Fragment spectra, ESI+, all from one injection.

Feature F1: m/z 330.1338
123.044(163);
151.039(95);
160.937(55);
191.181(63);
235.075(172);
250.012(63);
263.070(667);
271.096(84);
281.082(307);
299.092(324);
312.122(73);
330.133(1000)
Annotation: Main product ions: 299.092 C17H15O5+, 281.082 C17H13O4+, 263.070 C17H11O3+, 235.075 C16H11O2+. Ion C18H20NO5+, likely [M+H]+ of C18H19NO5; structure open. Confidence 0.94. Retention 113 s.

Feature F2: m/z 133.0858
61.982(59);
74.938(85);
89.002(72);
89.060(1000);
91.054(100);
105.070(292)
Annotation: Composition C6H13O3+; not identified further. Possibly formed in the source. Confidence 0.99. Retention 140 s.

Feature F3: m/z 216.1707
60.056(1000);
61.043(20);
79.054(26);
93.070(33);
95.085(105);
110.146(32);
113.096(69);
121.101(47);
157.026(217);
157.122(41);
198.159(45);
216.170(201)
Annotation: Peaks explained: 198.159 C10H20N3O+, 157.122 C9H17O2+, 121.101 C9H13+, 113.096 C7H13O+, 95.085 C7H11+. Tentative composition C10H22N3O2+. Confidence 0.75. Retention 153 s.

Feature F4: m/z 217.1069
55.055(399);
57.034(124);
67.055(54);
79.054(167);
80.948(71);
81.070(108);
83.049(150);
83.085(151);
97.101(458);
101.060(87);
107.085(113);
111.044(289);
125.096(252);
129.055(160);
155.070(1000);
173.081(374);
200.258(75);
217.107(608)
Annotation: Tentative composition C10H17O5+. Confidence 0.76. Retention 169 s.
Structure candidates, most likely first: Lactone G (AA-DEG), O=C1CCCCC(=O)OCCOCCO1 as [M+H]+ 0.09; bis(2-hydroxyethyl) hexanedioate, O=C(CCCCC(=O)OCCO)OCCO as [M+H-H2O]+ 0.04; something else 0.87

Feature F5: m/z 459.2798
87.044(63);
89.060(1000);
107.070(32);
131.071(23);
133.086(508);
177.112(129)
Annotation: [M+H]+ of C20H42O11: decaethylene glycol, OCCOCCOCCOCCOCCOCCOCCOCCOCCOCCO. Likely class: Organooxygen compounds. Confidence 0.92. Retention 170 s.
Structure candidates for C20H42O11 [M+H]+, most likely first: decaethylene glycol, OCCOCCOCCOCCOCCOCCOCCOCCOCCOCCO 0.92; something else 0.08

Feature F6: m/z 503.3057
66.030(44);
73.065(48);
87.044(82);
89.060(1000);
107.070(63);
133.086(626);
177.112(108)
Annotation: Putatively undecaethylene glycol (C22H46O12, [M+H]+): OCCOCCOCCOCCOCCOCCOCCOCCOCCOCCOCCO. Retention 177 s.

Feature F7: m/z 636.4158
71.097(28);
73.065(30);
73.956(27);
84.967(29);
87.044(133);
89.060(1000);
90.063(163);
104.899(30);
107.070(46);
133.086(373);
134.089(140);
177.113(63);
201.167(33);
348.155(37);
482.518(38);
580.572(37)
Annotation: Ion C28H62NO14+, likely [M+NH4]+ of C28H58O14; structure open. Confidence 0.91. Retention 187 s.
Structure candidates for C28H58O14 [M+NH4]+, most likely first: CCOCCOCCOCCOCCOCCOCCOCCOCCOCCOCCOCCOCCOCCO 0.19; OCCOCCOCCOCCOCCOCCOCCCCOCCOCCOCCOCCOCCOCCO (in silico) 0.13; something else 0.68

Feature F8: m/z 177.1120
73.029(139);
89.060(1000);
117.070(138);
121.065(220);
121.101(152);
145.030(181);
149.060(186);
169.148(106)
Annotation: Fragment formulas: 89.060 C4H9O2+, 73.029 C3H5O2+. Composition C8H17O4+; not identified further. Confidence 0.99. Retention 197 s.

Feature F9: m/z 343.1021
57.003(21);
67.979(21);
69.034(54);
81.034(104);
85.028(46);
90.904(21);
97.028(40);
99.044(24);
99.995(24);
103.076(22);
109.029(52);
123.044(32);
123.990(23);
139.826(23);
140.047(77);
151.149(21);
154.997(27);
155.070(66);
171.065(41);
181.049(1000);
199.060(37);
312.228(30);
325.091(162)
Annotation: Fragments: 325.091 C15H17O8+, 181.049 C9H9O4+, 155.070 C8H11O3+, 109.029 C6H5O2+, 81.034 C5H5O+, 69.034 C4H5O+. Composition C15H19O9+; not identified further. Likely class: Tannins. Confidence 1.00. Retention 208 s.

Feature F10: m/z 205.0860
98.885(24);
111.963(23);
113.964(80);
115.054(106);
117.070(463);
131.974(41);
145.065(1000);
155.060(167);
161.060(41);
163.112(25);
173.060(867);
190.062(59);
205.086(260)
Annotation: Fragments: 173.060 C11H9O2+, 145.065 C10H9O+, 117.070 C9H9+. Composition C12H13O3+; not identified further. Confidence 1.00. Retention 232 s.

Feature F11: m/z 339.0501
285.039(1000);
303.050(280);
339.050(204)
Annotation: Tentative composition C18H11O7+. Confidence 0.89. Retention 259 s.

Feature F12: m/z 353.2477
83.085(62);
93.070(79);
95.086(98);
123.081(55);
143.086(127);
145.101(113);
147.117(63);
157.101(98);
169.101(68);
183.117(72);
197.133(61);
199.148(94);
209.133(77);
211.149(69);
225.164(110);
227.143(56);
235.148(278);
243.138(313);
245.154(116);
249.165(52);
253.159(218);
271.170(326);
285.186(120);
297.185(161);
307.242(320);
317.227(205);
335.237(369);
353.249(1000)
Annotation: Main product ions: 335.237 C24H31O+, 307.242 C23H31+, 271.170 C18H23O2+. Composition C24H33O2+; not identified further. Likely class: Steroids and steroid derivatives. Confidence 1.00. Retention 279 s.

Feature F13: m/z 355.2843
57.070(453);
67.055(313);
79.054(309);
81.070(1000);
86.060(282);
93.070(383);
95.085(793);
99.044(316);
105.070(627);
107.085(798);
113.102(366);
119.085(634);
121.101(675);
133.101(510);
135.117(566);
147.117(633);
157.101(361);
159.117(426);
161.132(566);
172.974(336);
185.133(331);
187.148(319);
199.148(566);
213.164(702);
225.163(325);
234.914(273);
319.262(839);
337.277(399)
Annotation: Fragments: 319.262 C21H35O2+, 107.085 C8H11+, 81.070 C6H9+. Ion C21H39O4+, likely [M+H]+ of C21H38O4; structure open. Confidence 0.84. Retention 284 s.
Structure candidates for C21H38O4 [M+H]+, most likely first: Rioprostil, CCCCC(C)(O)CC=CC1C(O)CC(=O)C1CCCCCCCO 0.28; CCCCCC(O)C=CC1C(O)CC(O)C1CCCCCCC(C)=O 0.04; CCCCCC(C)(O)CCC1CCC(=O)C1CCCCCCC(=O)O 0.04; something else 0.64

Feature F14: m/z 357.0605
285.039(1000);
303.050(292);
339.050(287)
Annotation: Assigned ions: 339.050 C18H11O7+, 303.050 C15H11O7+, 285.039 C15H9O6+. Composition C18H13O8+; not identified further. Confidence 1.00. Retention 289 s.

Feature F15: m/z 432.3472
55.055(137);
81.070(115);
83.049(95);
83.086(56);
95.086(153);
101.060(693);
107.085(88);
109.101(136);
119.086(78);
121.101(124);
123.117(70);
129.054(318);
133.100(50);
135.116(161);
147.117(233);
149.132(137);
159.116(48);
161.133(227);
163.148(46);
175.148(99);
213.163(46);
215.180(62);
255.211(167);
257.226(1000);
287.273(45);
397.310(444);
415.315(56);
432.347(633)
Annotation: Fragment formulas: 397.310 C27H41O2+, 257.226 C19H29+, 101.060 C5H9O2+. Tentative composition C27H46NO3+. Likely class: Steroids and steroid derivatives. Confidence 0.69. Retention 301 s.

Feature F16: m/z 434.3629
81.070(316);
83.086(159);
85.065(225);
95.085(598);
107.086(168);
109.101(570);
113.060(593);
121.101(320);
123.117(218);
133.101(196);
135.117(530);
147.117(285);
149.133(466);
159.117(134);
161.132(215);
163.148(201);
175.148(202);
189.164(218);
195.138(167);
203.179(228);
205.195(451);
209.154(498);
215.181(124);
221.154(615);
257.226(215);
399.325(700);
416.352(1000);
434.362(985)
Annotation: Composition C27H48NO3+; not identified further. Likely class: Steroids and steroid derivatives. Confidence 1.00. Retention 305 s.

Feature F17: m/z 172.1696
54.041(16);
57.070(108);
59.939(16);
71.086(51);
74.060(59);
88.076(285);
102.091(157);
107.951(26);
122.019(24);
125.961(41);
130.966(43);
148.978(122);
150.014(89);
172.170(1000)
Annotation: Main product ions: 102.091 C5H12NO+, 88.076 C4H10NO+. Ion C10H22NO+, likely [M+H]+ of C10H21NO; structure open. Confidence 0.97. Retention 307 s.
Structure candidates for C10H21NO [M+H]+, most likely first: Decanamide, CCCCCCCCCC(N)=O 0.49; something else 0.51

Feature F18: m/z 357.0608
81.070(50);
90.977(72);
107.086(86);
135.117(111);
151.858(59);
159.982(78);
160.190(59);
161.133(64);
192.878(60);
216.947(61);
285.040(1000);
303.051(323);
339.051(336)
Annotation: Composition C18H13O8+; not identified further. Confidence 1.00. Retention 312 s.

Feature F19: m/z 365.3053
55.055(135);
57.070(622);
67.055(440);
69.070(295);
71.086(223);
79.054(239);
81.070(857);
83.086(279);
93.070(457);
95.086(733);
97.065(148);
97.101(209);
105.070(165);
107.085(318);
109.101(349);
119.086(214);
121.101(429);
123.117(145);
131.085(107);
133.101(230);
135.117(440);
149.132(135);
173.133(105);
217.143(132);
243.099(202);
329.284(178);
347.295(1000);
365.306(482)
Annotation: Fragments: 347.295 C23H39O2+, 95.086 C7H11+, 81.070 C6H9+, 57.070 C4H9+. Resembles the [M+H]+ spectrum of FA 20:3 (m/z 307.2632); the precursor differs by +C3H6O. Ion C23H41O3+, neutral C23H40O3. Treat the relationship as a lead only. Retention 313 s.

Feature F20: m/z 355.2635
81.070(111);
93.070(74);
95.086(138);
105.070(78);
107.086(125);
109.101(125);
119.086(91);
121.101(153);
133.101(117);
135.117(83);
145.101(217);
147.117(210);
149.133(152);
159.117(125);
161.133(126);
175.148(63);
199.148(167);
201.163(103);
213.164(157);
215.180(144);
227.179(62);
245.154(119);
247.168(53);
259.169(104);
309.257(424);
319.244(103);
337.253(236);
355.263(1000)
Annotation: Main product ions: 337.253 C24H33O+, 309.257 C23H33+. [M+H-2H2O]+ of 12-Ketolithocholic acid (C24H38O4); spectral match. CC(CCC(=O)O)C1CCC2C3CCC4CC(O)CCC4(C)C3CC(=O)C12C Alternative with the same formula: CC(C=CC(=O)O)C1CCC2C3CCC4CC(O)CCC4(C)C3CC(O)C12C. Retention 314 s.

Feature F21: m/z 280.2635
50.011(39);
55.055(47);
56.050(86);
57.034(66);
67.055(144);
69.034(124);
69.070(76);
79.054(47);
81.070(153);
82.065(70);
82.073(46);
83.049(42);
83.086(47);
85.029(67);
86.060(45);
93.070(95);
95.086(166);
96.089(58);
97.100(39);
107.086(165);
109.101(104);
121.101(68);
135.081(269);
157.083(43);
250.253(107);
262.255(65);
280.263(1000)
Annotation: Fragment formulas: 135.081 C9H11O+, 95.086 C7H11+. Composition C18H34NO+; not identified further. Confidence 0.99. Retention 333 s.

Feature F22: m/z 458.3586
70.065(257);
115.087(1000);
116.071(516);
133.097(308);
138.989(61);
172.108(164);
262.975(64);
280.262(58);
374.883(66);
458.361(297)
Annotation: Ion C24H48N3O5+, likely [M+H]+ of C24H47N3O5; structure open. Likely class: Carboxylic acids and derivatives. Confidence 0.99. Retention 340 s.
Structure candidates for C24H47N3O5 [M+H]+, most likely first: CCCCCCCCCCCCCCC(O)CC(=O)NCC(=O)NC(CCCN)C(=O)O (in silico) 0.21; something else 0.79

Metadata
Acquired on: Q Exactive
Preparation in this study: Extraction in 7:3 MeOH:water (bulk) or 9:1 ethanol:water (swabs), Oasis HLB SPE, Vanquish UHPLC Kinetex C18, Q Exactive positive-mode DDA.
Sample metadata: method: C18 reversed-phase, positive mode, Q Exactive DDA; run type: pooled QC
Study: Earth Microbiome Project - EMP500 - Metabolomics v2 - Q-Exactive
